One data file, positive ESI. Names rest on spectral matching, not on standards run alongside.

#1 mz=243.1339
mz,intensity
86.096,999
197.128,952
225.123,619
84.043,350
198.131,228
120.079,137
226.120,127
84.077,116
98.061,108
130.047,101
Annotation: Ion C11H19N2O4+, likely [M+H]+ of C11H18N2O4; structure open. Likely class: Carboxylic acids and derivatives. Confidence 0.94. RT 1.9 min.
Peak formulas, by exact mass: 84.043 C4H6NO+ loss of C7H13NO3 | 86.096 C5H12N+ loss of C6H7NO4 | 98.061 C5H8NO+ loss of C6H11NO3 | 197.128 C10H17N2O2+ loss of CH2O2 | 225.123 C11H17N2O3+ loss of H2O
Candidates for C11H18N2O4 [M+H]+, with the chance of each: CC(C)CC1NC(=O)C(CCC(=O)O)NC1=O: 0.38 | Pyroglutamylleucine, CC(C)CC(NC(=O)C1CCC(=O)N1)C(=O)O: 0.06 | 3-(5-butan-2-yl-3,6-dioxopiperazin-2-yl)propanoic acid, CCC(C)C1NC(=O)C(CCC(=O)O)NC1=O: 0.06 | not listed: 0.50

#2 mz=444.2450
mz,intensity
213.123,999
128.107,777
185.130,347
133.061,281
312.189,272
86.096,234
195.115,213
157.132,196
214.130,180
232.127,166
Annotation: Ion C19H34N5O7+, likely [M+H]+ of C19H33N5O7; structure open. Confidence 0.95. RT 1.9 min.
Peak formulas, by exact mass: 86.096 C5H12N+ | 128.107 C7H14NO+ | 133.061 C4H9N2O3+ | 157.132 C8H17N2O+ | 185.130 C9H17N2O2+ | 195.115 C15H15+ | 213.123 C10H17N2O3+ | 232.127 C9H18N3O4+

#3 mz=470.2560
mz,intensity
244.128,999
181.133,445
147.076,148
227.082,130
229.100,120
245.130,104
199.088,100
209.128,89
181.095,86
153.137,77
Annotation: No confident match or formula. RT 1.9 min.

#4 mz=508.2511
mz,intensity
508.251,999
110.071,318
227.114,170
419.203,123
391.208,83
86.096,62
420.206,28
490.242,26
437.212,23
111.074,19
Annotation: Ion C22H34N7O7+, likely [M+H]+ of C22H33N7O7; structure open. Likely class: Polypeptides. Confidence 0.93. RT 2.0 min.
Peak formulas, by exact mass: 86.096 C5H12N+ | 110.071 C5H8N3+ | 391.208 C18H27N6O4+ loss of C4H7NO3 | 419.203 C19H27N6O5+ loss of C3H7NO2 | 437.212 C19H29N6O6+ loss of C3H5NO | 490.242 C22H32N7O6+ loss of H2O | 508.251 C22H34N7O7+ precursor
Candidates for C22H33N7O7 [M+H]+, with the chance of each: CCC(C)C(NC(=O)CNC(=O)C1CCC(=O)N1)C(=O)NC(Cc1cnc[nH]1)C(=O)NC(C)C(=O)O (in silico): 0.21 | not listed: 0.79

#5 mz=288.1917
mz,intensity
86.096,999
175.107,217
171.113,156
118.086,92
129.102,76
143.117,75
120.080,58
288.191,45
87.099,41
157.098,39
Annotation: Ion C13H26N3O4+, likely [M+H]+ of C13H25N3O4; structure open. Likely class: Polypeptides. Confidence 1.00. RT 2.0 min.
Peak formulas, by exact mass: 86.096 C5H12N+ | 118.086 C5H12NO2+ loss of C8H14N2O2 | 120.080 C8H10N+ loss of C5H16N2O4 | 129.102 C6H13N2O+ loss of C7H13NO3 | 143.117 C7H15N2O+ loss of C6H11NO3 | 171.113 C8H15N2O2+ loss of C5H11NO2 | 175.107 C7H15N2O3+ loss of C6H11NO | 288.191 C13H26N3O4+ precursor
Candidates for C13H25N3O4 [M+H]+, with the chance of each: Leu-Gly-Val, CC(C)CC(N)C(=O)NCC(=O)NC(C(=O)O)C(C)C: 0.28 | Ile-Gly-Val, CCC(C)C(N)C(=O)NCC(=O)NC(C(=O)O)C(C)C: 0.17 | not listed: 0.55

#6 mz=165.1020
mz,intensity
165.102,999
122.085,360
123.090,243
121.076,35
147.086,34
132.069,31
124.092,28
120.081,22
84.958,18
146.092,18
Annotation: Ion C9H13N2O+, likely [M+H]+ of C9H12N2O; structure open. Likely class: Diazines. Confidence 0.98. RT 2.0 min.
Peak formulas, by exact mass: 120.081 C8H10N+ loss of CH3NO | 121.076 C7H9N2+ loss of C2H4O | 123.090 C7H11N2+ loss of C2H2O | 165.102 C9H13N2O+ precursor

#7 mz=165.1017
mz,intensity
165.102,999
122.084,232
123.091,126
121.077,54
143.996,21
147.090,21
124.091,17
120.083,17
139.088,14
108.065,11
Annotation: Ion C9H13N2O+, likely [M+H]+ of C9H12N2O; structure open. Confidence 0.97. RT 2.0 min.
Peak formulas, by exact mass: 121.077 C7H9N2+ loss of C2H4O | 123.091 C7H11N2+ loss of C2H2O | 147.090 C9H11N2+ loss of H2O | 165.102 C9H13N2O+ precursor

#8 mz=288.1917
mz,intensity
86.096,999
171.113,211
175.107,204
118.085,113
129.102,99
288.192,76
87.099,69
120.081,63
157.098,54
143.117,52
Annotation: Ion C13H26N3O4+, likely [M+H]+ of C13H25N3O4; structure open. Likely class: Polypeptides. Confidence 1.00. RT 2.1 min.
Peak formulas, by exact mass: 86.096 C5H12N+ | 118.085 C5H12NO2+ loss of C8H14N2O2 | 120.081 C8H10N+ loss of C5H16N2O4 | 129.102 C6H13N2O+ loss of C7H13NO3 | 143.117 C7H15N2O+ loss of C6H11NO3 | 157.098 C7H13N2O2+ loss of C6H13NO2 | 171.113 C8H15N2O2+ loss of C5H11NO2 | 175.107 C7H15N2O3+ loss of C6H11NO | 288.192 C13H26N3O4+ precursor
Candidates for C13H25N3O4 [M+H]+, with the chance of each: Leu-Gly-Val, CC(C)CC(N)C(=O)NCC(=O)NC(C(=O)O)C(C)C: 0.28 | Ile-Gly-Val, CCC(C)C(N)C(=O)NCC(=O)NC(C(=O)O)C(C)C: 0.17 | not listed: 0.55

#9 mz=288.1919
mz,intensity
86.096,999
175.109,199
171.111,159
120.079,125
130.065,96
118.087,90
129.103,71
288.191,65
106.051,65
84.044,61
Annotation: Ion C13H26N3O4+, likely [M+H]+ of C13H25N3O4; structure open. Confidence 0.97. RT 2.1 min.
Peak formulas, by exact mass: 84.044 C4H6NO+ | 86.096 C5H12N+ | 106.051 C3H8NO3+ loss of C10H18N2O | 118.087 C5H12NO2+ loss of C8H14N2O2 | 120.079 C8H10N+ loss of C5H16N2O4 | 129.103 C6H13N2O+ loss of C7H13NO3 | 130.065 C9H8N+ loss of C4H18N2O4 | 171.111 C8H15N2O2+ loss of C5H11NO2 | 175.109 C7H15N2O3+ loss of C6H11NO | 288.191 C13H26N3O4+ precursor
Candidates for C13H25N3O4 [M+H]+, with the chance of each: Leu-Gly-Val, CC(C)CC(N)C(=O)NCC(=O)NC(C(=O)O)C(C)C: 0.28 | Ile-Gly-Val, CCC(C)C(N)C(=O)NCC(=O)NC(C(=O)O)C(C)C: 0.17 | not listed: 0.55

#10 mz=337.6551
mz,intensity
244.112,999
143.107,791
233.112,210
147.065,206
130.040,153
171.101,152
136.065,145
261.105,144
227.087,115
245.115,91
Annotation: Unknown. RT 2.3 min.

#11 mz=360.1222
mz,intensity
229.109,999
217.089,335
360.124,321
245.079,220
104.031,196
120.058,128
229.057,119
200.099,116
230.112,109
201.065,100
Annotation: Unassigned. RT 2.4 min.

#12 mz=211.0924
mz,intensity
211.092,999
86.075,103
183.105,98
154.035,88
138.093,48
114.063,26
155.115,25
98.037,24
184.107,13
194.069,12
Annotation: No annotation. RT 2.4 min.

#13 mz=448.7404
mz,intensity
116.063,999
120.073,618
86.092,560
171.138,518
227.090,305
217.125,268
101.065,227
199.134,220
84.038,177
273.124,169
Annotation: Unassigned. RT 2.8 min.

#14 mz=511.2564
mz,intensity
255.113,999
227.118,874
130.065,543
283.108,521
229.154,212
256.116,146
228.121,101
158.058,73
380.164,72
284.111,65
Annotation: Ion C27H35N4O6+, likely [M+H]+ of C27H34N4O6; structure open. Confidence 0.94. RT 3.0 min.
Peak formulas, by exact mass: 130.065 C9H8N+ | 227.118 C14H15N2O+ | 229.154 C11H21N2O3+ | 255.113 C15H15N2O2+ | 283.108 C16H15N2O3+ | 380.164 C26H22NO2+ loss of CH13N3O4

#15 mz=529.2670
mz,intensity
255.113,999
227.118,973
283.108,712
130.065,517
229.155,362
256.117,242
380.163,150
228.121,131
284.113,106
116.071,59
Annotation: Ion formula C27H37N4O7+; adduct and structure open. This ion alone may not settle the call. Confidence 0.93. RT 3.0 min.
Peak formulas, by exact mass: 116.071 C5H10NO2+ | 130.065 C9H8N+ | 227.118 C14H15N2O+ | 229.155 C11H21N2O3+ | 255.113 C15H15N2O2+ | 283.108 C16H15N2O3+

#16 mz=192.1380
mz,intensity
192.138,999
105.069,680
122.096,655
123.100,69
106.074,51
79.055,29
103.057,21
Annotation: Ion C12H18NO+, likely [M+H]+ of C12H17NO; structure open. Confidence 0.99. RT 3.0 min.
Peak formulas, by exact mass: 79.055 C6H7+ loss of C6H11NO | 105.069 C8H9+ loss of C4H9NO | 122.096 C8H12N+ loss of C4H6O | 192.138 C12H18NO+ precursor
Candidates for C12H17NO [M+H]+, with the chance of each: N-Phenethylisobutyramide, CC(C)C(=O)NCCc1ccccc1: 0.24 | C4 0 N-Acyl 2-phenylethylamine, CCCC(=O)NCCc1ccccc1: 0.13 | not listed: 0.63

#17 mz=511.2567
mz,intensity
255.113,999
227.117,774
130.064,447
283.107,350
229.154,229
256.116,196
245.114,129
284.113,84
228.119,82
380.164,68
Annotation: Ion C27H35N4O6+, likely [M+H]+ of C27H34N4O6; structure open. Confidence 0.93. RT 3.0 min.
Peak formulas, by exact mass: 130.064 C9H8N+ | 227.117 C14H15N2O+ | 229.154 C11H21N2O3+ | 255.113 C15H15N2O2+ | 283.107 C16H15N2O3+ | 380.164 C26H22NO2+ loss of CH13N3O4

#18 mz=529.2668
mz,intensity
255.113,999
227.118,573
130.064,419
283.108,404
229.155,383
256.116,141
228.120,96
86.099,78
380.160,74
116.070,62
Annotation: Ion formula C27H37N4O7+; adduct and structure open. This ion alone may not settle the call. Confidence 0.93. RT 3.1 min.
Peak formulas, by exact mass: 116.070 C5H10NO2+ | 130.064 C9H8N+ | 227.118 C14H15N2O+ | 229.155 C11H21N2O3+ | 255.113 C15H15N2O2+ | 283.108 C16H15N2O3+

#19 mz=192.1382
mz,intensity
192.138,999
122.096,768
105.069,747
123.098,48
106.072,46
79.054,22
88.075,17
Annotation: Ion C12H18NO+, likely [M+H]+ of C12H17NO; structure open. Confidence 0.99. RT 3.1 min.
Peak formulas, by exact mass: 105.069 C8H9+ loss of C4H9NO | 122.096 C8H12N+ loss of C4H6O | 192.138 C12H18NO+ precursor
Candidates for C12H17NO [M+H]+, with the chance of each: N-Phenethylisobutyramide, CC(C)C(=O)NCCc1ccccc1: 0.24 | C4 0 N-Acyl 2-phenylethylamine, CCCC(=O)NCCc1ccccc1: 0.13 | not listed: 0.63

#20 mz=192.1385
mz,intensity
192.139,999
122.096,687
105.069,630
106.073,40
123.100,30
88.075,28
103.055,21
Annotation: Ion C12H18NO+, likely [M+H]+ of C12H17NO; structure open. Confidence 0.99. RT 3.1 min.
Peak formulas, by exact mass: 88.075 C4H10NO+ loss of C8H8 | 105.069 C8H9+ loss of C4H9NO | 122.096 C8H12N+ loss of C4H6O | 192.139 C12H18NO+ precursor
Candidates for C12H17NO [M+H]+, with the chance of each: N-Phenethylisobutyramide, CC(C)C(=O)NCCc1ccccc1: 0.24 | C4 0 N-Acyl 2-phenylethylamine, CCCC(=O)NCCc1ccccc1: 0.13 | not listed: 0.63

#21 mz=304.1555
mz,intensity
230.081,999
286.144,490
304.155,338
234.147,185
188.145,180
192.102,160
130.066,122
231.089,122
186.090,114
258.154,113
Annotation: Ion C17H22NO4+, likely [M+H]+ of C17H21NO4; structure open. Confidence 0.83. RT 3.1 min.
Peak formulas, by exact mass: 130.066 C9H8N+ loss of C8H14O4 | 186.090 C12H12NO+ loss of C5H10O3 | 188.145 C13H18N+ loss of C4H4O4 | 192.102 C11H14NO2+ loss of C6H8O2 | 230.081 C13H12NO3+ loss of C4H10O | 234.147 C14H20NO2+ loss of C3H2O2 | 286.144 C17H20NO3+ loss of H2O | 304.155 C17H22NO4+ precursor

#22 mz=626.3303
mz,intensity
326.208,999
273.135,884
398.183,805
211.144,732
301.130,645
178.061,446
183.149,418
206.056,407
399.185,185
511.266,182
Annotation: Ion C31H44N7O7+, likely [M+H]+ of C31H43N7O7; structure open. Likely class: Carboxylic acids and derivatives. Confidence 0.96. RT 3.2 min.
Peak formulas, by exact mass: 178.061 C8H8N3O2+ | 183.149 C10H19N2O+ | 206.056 C9H8N3O3+ | 211.144 C11H19N2O2+ | 398.183 C20H24N5O4+

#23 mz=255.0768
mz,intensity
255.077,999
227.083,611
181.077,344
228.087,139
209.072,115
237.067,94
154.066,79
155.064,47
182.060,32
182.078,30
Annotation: Ion formula C14H11N2O3+; adduct and structure open. Confidence 1.00. RT 3.2 min.
Peak formulas, by exact mass: 154.066 C11H8N+ loss of C3H3NO3 | 181.077 C12H9N2+ loss of C2H2O3 | 182.060 C12H8NO+ loss of C2H3NO2 | 209.072 C13H9N2O+ loss of CH2O2 | 227.083 C13H11N2O2+ loss of CO | 237.067 C14H9N2O2+ loss of H2O | 255.077 C14H11N2O3+ precursor

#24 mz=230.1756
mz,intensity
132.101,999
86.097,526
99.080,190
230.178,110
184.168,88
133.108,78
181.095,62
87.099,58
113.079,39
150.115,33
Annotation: Ion C12H24NO3+, likely [M+H]+ of C12H23NO3; structure open. Likely class: Carboxylic acids and derivatives. Confidence 0.98. RT 3.2 min.
Peak formulas, by exact mass: 86.097 C5H12N+ loss of C7H12O3 | 99.080 C6H11O+ loss of C6H13NO2 | 132.101 C6H14NO2+ loss of C6H10O | 184.168 C11H22NO+ loss of CH2O2

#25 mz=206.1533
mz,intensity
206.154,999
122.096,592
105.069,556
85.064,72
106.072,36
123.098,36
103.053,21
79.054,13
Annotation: Ion formula C13H20NO+; adduct and structure open. Likely class: Fatty Acyls. Confidence 1.00. RT 3.3 min.
Peak formulas, by exact mass: 85.064 C5H9O+ loss of C8H11N | 105.069 C8H9+ loss of C5H11NO | 122.096 C8H12N+ loss of C5H8O | 206.154 C13H20NO+ precursor

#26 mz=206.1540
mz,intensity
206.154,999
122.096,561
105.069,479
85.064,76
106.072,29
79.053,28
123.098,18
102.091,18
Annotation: Ion formula C13H20NO+; adduct and structure open. Confidence 1.00. RT 3.3 min.
Peak formulas, by exact mass: 79.053 C6H7+ loss of C7H13NO | 85.064 C5H9O+ loss of C8H11N | 105.069 C8H9+ loss of C5H11NO | 122.096 C8H12N+ loss of C5H8O | 206.154 C13H20NO+ precursor

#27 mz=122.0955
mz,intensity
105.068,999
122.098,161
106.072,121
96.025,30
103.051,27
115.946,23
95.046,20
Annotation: Ion formula C8H12N+; adduct and structure open. Confidence 0.92. RT 3.7 min.
Peak formulas, by exact mass: 105.068 C8H9+ loss of NH3 | 122.098 C8H12N+ precursor

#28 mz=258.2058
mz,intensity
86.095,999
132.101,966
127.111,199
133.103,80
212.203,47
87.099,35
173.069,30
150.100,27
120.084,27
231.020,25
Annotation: Ion C14H28NO3+, likely [M+H]+ of C14H27NO3; structure open. Confidence 0.98. RT 3.8 min.
Peak formulas, by exact mass: 86.095 C5H12N+ loss of C9H16O3 | 127.111 C8H15O+ loss of C6H13NO2 | 132.101 C6H14NO2+ loss of C8H14O
Candidates for C14H27NO3 [M+H]+, with the chance of each: Leu-C8:0, CCCCCCCC(=O)NC(CC(C)C)C(=O)O: 0.14 | 3-methyl-2-(octanoylamino)pentanoic acid, CCCCCCCC(=O)NC(C(=O)O)C(C)CC (in silico): 0.06 | not listed: 0.80

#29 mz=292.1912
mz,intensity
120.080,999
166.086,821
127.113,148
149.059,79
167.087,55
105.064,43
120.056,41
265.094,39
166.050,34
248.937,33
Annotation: Tentative: Phe-C8:0 (C17H25NO3, [M+H]+), CCCCCCCC(=O)NC(Cc1ccccc1)C(=O)O, or a close isomer. RT 3.9 min.
Peak formulas, by exact mass: 120.080 C8H10N+ loss of C9H16O3 | 127.113 C8H15O+ loss of C9H11NO2 | 149.059 C9H9O2+ loss of C8H17NO | 166.086 C9H12NO2+ loss of C8H14O

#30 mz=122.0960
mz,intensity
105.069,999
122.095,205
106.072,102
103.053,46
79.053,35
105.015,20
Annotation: Ion formula C8H12N+; adduct and structure open. Likely class: Benzene and substituted derivatives. Confidence 1.00. RT 3.9 min.
Peak formulas, by exact mass: 105.069 C8H9+ loss of NH3 | 122.095 C8H12N+ precursor

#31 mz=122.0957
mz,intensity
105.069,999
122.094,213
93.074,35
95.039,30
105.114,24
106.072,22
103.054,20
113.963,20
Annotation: Ion formula C8H12N+; adduct and structure open. Likely class: Benzene and substituted derivatives. Confidence 1.00. RT 4.0 min.
Peak formulas, by exact mass: 105.069 C8H9+ loss of NH3

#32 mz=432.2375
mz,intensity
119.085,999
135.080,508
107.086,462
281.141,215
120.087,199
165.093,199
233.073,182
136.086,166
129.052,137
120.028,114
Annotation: Ion formula C24H34NO6+; adduct and structure open. Confidence 0.94. RT 4.1 min.
Peak formulas, by exact mass: 107.086 C8H11+ | 119.085 C9H11+ | 120.028 C3H6NO4+ | 135.080 C9H11O+

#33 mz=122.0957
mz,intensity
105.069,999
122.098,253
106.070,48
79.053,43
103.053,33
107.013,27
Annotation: Ion formula C8H12N+; adduct and structure open. Likely class: Benzene and substituted derivatives. Confidence 1.00. RT 4.1 min.
Peak formulas, by exact mass: 79.053 C6H7+ loss of C2H5N | 105.069 C8H9+ loss of NH3 | 122.098 C8H12N+ precursor

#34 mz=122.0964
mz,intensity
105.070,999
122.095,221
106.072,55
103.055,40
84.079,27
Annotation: Ion formula C8H12N+; adduct and structure open. Likely class: Benzene and substituted derivatives. Confidence 1.00. RT 4.2 min.
Peak formulas, by exact mass: 105.070 C8H9+ loss of NH3 | 122.095 C8H12N+ precursor

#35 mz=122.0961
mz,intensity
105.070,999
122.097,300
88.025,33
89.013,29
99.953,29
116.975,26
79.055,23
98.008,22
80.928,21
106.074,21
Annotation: Ion formula C8H12N+; adduct and structure open. Likely class: Benzene and substituted derivatives. Confidence 1.00. RT 4.2 min.
Peak formulas, by exact mass: 105.070 C8H9+ loss of NH3 | 122.097 C8H12N+ precursor

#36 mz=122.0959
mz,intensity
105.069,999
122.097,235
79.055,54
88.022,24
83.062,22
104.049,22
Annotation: Ion formula C8H12N+; adduct and structure open. Likely class: Benzene and substituted derivatives. Confidence 1.00. RT 4.2 min.
Peak formulas, by exact mass: 79.055 C6H7+ loss of C2H5N | 105.069 C8H9+ loss of NH3 | 122.097 C8H12N+ precursor

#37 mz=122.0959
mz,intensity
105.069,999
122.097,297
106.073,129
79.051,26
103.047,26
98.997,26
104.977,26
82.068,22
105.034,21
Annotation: Ion formula C8H12N+; adduct and structure open. Likely class: Benzene and substituted derivatives. Confidence 1.00. RT 4.3 min.
Peak formulas, by exact mass: 105.069 C8H9+ loss of NH3 | 122.097 C8H12N+ precursor

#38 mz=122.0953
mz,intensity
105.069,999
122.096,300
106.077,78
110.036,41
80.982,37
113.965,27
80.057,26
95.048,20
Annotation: Ion formula C8H12N+; adduct and structure open. Likely class: Benzene and substituted derivatives. Confidence 1.00. RT 4.3 min.
Peak formulas, by exact mass: 105.069 C8H9+ loss of NH3 | 122.096 C8H12N+ precursor

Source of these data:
Study organism: Escherichia coli
Acquired on: maXis 4G
This injection: material: culture supernatant; medium: tryptic soy broth; extract: solid-phase extraction, methanol eluate
Title: AMG Bloom Attack
